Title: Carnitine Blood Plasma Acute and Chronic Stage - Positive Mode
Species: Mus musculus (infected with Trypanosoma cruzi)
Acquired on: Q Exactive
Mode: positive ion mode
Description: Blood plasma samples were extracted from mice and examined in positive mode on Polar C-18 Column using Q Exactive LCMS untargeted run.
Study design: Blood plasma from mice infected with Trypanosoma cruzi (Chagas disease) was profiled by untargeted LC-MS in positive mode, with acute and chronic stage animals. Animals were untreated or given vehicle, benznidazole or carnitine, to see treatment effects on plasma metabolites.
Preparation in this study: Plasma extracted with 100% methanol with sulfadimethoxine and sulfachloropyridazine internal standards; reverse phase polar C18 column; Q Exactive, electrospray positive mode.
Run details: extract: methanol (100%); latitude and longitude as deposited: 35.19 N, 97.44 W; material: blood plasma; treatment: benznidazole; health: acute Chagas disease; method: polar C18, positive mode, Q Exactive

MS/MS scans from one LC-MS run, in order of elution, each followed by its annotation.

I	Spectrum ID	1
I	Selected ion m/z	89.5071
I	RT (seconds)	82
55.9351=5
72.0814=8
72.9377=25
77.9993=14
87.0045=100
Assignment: No confident match or formula.

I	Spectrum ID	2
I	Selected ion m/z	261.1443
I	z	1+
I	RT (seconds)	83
84.0449=62 [C4H6NO+]
86.0969=100 [C5H12N+]
130.0499=11 [C5H8NO3+]
132.1019=63 [C6H14NO2+]
142.0498=5 [C6H8NO3+]
198.1125=13 [C10H16NO3+ loss of CH5NO2]
244.1175=13
261.1447=17 [C11H21N2O5+ precursor]
Assignment: Neutral formula C11H20N2O5 ([M+H]+); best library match gamma-Glutamylleucine, SMILES CC(C)CC(NC(=O)CCC(N)C(=O)O)C(=O)O. A positional isomer or stereoisomer could give the same spectrum. Class: Carboxylic acids and derivatives.

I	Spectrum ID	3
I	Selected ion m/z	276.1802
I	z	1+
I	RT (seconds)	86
60.0815=11 [C3H10N+]
69.0705=10 [C5H9+]
72.9378=10
85.0289=100 [C4H5O2+]
113.9637=18
172.9522=7
180.8876=24
197.8910=8
208.8832=30
211.9297=7
226.8933=25
234.9521=15
252.8724=35
276.1801=67 [C13H26NO5+ precursor]
Assignment: Lipid: CAR 6:0;O (C13H25NO5, [M+H]+).

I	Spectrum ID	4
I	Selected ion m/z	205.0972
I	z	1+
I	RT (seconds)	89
55.9351=6
118.0653=31 [C8H8N+ loss of C3H5NO2]
128.9509=6
132.0808=8 [C9H10N+ loss of C2H3NO2]
143.0729=5
144.0808=18 [C10H10N+ loss of CH3NO2]
146.0600=85 [C9H8NO+ loss of C2H5NO]
159.0917=10 [C10H11N2+ loss of CH2O2]
163.9401=5
170.0599=6 [C11H8NO+ loss of H2O + NH3]
188.0706=100 [C11H10NO2+ loss of NH3]
Assignment: Tryptophan, C11H12N2O2, [M+H]+, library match (level 2). SMILES NC(Cc1c[nH]c2ccccc12)C(=O)O The spectrum does not separate it from O=C(O)CNCc1c[nH]c2ccccc12. Compound class: Indoles and derivatives.

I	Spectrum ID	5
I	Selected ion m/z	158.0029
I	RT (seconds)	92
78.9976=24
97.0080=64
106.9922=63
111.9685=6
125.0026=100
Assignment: Not annotated.

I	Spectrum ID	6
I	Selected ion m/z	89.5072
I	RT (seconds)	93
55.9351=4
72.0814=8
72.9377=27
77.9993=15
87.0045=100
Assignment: No confident match or formula.

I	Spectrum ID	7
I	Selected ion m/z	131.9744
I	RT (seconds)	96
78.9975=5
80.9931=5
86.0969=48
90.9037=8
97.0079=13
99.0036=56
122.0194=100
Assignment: No confident match or formula.

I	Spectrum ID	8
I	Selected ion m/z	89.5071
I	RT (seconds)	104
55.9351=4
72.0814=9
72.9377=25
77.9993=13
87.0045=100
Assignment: Unknown.

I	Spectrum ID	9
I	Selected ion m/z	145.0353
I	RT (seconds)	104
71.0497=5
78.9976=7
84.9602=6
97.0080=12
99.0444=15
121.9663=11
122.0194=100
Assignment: Not annotated.

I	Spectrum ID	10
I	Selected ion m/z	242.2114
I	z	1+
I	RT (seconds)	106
55.0549=11 [C4H7+]
55.9350=7
57.0706=25 [C4H9+]
60.0451=17 [C2H6NO+]
67.0548=7 [C5H7+]
71.0863=17 [C5H11+]
74.0606=47 [C3H8NO+]
85.1016=8 [C6H13+]
95.0858=9 [C7H11+]
183.1738=9
200.2371=8
208.8831=9
214.2163=100 [C13H28NO+ loss of CO]
242.2109=73 [C14H28NO2+ precursor]
Assignment: Ion formula C14H28NO2+; adduct and structure open.

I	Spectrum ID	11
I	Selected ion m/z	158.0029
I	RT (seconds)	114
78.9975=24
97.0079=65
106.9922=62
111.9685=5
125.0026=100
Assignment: Not annotated.

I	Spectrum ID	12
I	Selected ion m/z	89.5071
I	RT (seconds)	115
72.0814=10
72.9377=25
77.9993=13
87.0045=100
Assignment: Unknown.

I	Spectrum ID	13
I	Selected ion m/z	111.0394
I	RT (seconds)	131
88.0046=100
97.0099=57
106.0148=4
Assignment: Not annotated.

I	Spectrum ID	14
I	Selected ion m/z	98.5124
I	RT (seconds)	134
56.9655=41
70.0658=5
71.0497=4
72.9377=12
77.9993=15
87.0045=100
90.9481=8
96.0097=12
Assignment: No confident match or formula.

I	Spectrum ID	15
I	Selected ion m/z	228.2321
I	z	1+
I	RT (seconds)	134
55.9351=2
57.0706=11 [C4H9+]
60.0451=30 [C2H6NO+]
71.0861=5 [C5H11+]
85.1016=2 [C6H13+]
128.9509=2
163.9402=3
186.9553=1
228.2319=100 [C14H30NO+ precursor]
Assignment: Ion C14H30NO+, likely [M+H]+ of C14H29NO; structure open.
Structure candidates for C14H29NO [M+H]+, most likely first: 0.48 N-dodecylacetamide, CCCCCCCCCCCCNC(C)=O; 0.52 other

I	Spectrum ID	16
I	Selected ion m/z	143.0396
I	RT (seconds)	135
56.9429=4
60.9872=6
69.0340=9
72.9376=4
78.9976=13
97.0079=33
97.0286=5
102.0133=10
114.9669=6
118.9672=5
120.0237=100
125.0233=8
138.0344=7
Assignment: No confident match or formula.

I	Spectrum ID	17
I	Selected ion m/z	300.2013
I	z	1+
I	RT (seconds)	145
89.0601=100 [C4H9O2+ from *CCOCCO]
133.0860=51 [C6H13O3+ from *CCOCCOCCO]
177.1121=17
196.9327=8
197.8909=8
253.8802=8
276.8983=13
283.1745=70
Assignment: [M+NH4]+ of C12H26O7: Hexaethylene glycol, OCCOCCOCCOCCOCCOCCO. Class: Organooxygen compounds.
Structure candidates for C12H26O7 [M+NH4]+, most likely first: 0.91 Hexaethylene glycol, OCCOCCOCCOCCOCCOCCO; 0.09 other

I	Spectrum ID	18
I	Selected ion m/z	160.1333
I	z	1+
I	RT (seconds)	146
55.0550=8 [C4H7+]
55.9351=16
56.9356=10
56.9429=6
72.9377=13
90.9481=8
97.1016=5 [C7H13+ loss of CH5NO2]
113.9639=26
114.1279=100 [C7H16N+ loss of CH2O2]
128.9508=5
129.9528=10
131.9743=9
135.9454=5
147.9629=6
Assignment: Ion formula C8H18NO2+; adduct and structure open. Class: Carboxylic acids and derivatives.

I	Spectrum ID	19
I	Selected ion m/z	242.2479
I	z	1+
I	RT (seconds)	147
55.0549=2 [C4H7+]
57.0706=13 [C4H9+]
60.0451=11 [C2H6NO+]
67.0548=2 [C5H7+]
69.0704=5 [C5H9+]
71.0861=5 [C5H11+]
74.0606=22 [C3H8NO+]
95.0858=5 [C7H11+]
109.1013=4 [C8H13+]
183.1740=4 [C12H23O+ loss of C3H9N]
214.2164=50 [C13H28NO+ loss of C2H4]
242.2474=100 [C15H32NO+ precursor]
Assignment: Ion C15H32NO+, likely [M+H]+ of C15H31NO; structure open.

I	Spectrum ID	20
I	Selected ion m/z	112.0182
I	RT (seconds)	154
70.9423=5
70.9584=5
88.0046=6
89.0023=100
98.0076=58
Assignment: Unassigned.

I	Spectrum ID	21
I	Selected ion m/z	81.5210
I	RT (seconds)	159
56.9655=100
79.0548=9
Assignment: Unassigned.

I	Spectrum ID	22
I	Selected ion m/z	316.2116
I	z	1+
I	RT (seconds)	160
62.0608=5 [C2H8NO+]
81.0704=15 [C6H9+]
84.0812=10 [C5H10N+]
102.0917=100 [C5H12NO+]
115.0392=6 [C5H7O3+]
123.1170=16 [C9H15+]
316.2114=55 [C16H30NO5+ precursor]
Assignment: Ion C16H30NO5+, likely [M+H]+ of C16H29NO5; structure open. Class: Fatty Acyls.
Structure candidates for C16H29NO5 [M+H]+, most likely first: 0.11 COC(=O)CCC(=O)OCCN1C(C)(C)CC(O)CC1(C)C; 0.03 CC1(C)CC(OC(=O)CCCC(=O)O)CC(C)(C)N1CCO (in silico); 0.03 COC(=O)CCC(=O)OC1CC(C)(C)N(CCO)C(C)(C)C1 (in silico); 0.83 other

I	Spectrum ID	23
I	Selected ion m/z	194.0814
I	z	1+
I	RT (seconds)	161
58.0659=6 [C3H8N+]
76.0399=48 [C2H6NO2+]
91.0546=100 [C7H7+ benzyl/tropylium]
135.0441=22 [C8H7O2+ loss of C2H5NO]
Assignment: [M+H]+ of C10H11NO3: Phenylacetylglycine, O=C(O)CNC(=O)Cc1ccccc1. Class: Carboxylic acids and derivatives.
Structure candidates for C10H11NO3 [M+H]+, most likely first: 0.93 Phenylacetylglycine, O=C(O)CNC(=O)Cc1ccccc1; 0.07 other

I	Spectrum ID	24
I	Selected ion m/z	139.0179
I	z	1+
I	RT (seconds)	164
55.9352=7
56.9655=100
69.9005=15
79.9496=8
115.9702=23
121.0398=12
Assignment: Not annotated.

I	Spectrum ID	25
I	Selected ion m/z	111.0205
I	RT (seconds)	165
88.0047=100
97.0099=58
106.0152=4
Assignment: No confident match or formula.

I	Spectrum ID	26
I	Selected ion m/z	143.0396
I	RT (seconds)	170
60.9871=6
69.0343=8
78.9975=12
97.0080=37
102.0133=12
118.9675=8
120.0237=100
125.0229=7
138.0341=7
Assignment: Unassigned.

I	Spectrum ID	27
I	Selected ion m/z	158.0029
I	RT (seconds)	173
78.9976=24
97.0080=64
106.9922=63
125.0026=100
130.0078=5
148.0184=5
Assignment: Unknown.

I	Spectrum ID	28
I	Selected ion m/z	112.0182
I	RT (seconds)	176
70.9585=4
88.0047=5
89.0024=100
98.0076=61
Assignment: Unassigned.

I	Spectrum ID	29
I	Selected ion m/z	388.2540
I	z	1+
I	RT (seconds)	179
87.0446=4 [C4H7O2+]
89.0601=100 [C4H9O2+ from *CCOCCO]
133.0860=60 [C6H13O3+ from *CCOCCOCCO]
177.1121=21 [C8H17O4+ from *CCOCCOCCOCCO]
371.2271=48 [C16H35O9+ loss of NH3]
Assignment: [M+NH4]+ of C16H34O9: Octaethylene glycol, OCCOCCOCCOCCOCCOCCOCCOCCO. Class: Organooxygen compounds.
Structure candidates for C16H34O9 [M+NH4]+, most likely first: 0.92 Octaethylene glycol, OCCOCCOCCOCCOCCOCCOCCOCCO; 0.08 other

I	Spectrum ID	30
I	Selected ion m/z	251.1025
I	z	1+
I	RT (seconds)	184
60.0451=12 [C2H6NO+]
70.0293=10 [C3H4NO+]
88.0398=41 [C3H6NO2+]
94.0655=45 [C6H8N+ from *c1ccccc1N]
99.0080=8 [C4H3O3+]
120.0446=16 [C7H6NO+ from *C(=O)c1ccccc1N]
130.0500=12 [C5H8NO3+ from *CC(NC(C)=O)C(=O)O]
132.0445=7 [C8H6NO+]
146.0600=100 [C9H8NO+]
150.0548=7 [C8H8NO2+]
158.0448=27 [C6H8NO4+ from *C(=O)CC(NC(C)=O)C(=O)O]
174.0549=50 [C10H8NO2+ loss of C2H7NO2]
192.0655=19 [C10H10NO3+ from *C(CC(=O)c1ccccc1N)C(=O)O]
233.0923=8 [C12H13N2O3+ loss of H2O]
Assignment: Level 2: C12H14N2O4 | [M+H]+ | CC(=O)NC(CC(=O)c1ccccc1N)C(=O)O

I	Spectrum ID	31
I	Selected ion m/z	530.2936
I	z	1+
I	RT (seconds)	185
70.0293=28 [C3H4NO+]
85.0401=17 [C3H5N2O+]
86.0969=64 [C5H12N+]
87.0557=100 [C3H7N2O+]
88.0398=17 [C3H6NO2+]
127.0503=28 [C5H7N2O2+]
144.0767=15 [C5H10N3O2+]
154.0610=16 [C6H8N3O2+]
155.0451=19 [C6H7N2O3+]
172.0716=45 [C6H10N3O3+]
258.1193=15
269.0879=20 [C10H13N4O5+]
286.1142=57 [C10H16N5O5+]
399.1976=41
Assignment: Ion C22H40N7O8+, likely [M+H]+ of C22H39N7O8; structure open. Class: Polypeptides.

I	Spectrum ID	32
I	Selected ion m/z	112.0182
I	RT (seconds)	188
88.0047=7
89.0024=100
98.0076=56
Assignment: Unknown.

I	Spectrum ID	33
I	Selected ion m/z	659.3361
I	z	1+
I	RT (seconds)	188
70.0294=33 [C3H4NO+]
84.0448=100 [C4H6NO+]
86.0969=81 [C5H12N+]
87.0557=31 [C3H7N2O+]
102.0554=32 [C4H8NO2+]
127.0502=56 [C5H7N2O2+]
172.0716=31 [C6H10N3O3+]
181.0605=31 [C8H9N2O3+]
209.0557=23 [C9H9N2O4+]
226.0820=49 [C9H12N3O4+]
335.0982=43
397.1454=29
510.2306=44 [C21H32N7O8+]
528.2404=28 [C21H34N7O9+]
Assignment: Ion C27H47N8O11+, likely [M+H]+ of C27H46N8O11; structure open. Class: Carboxylic acids and derivatives.
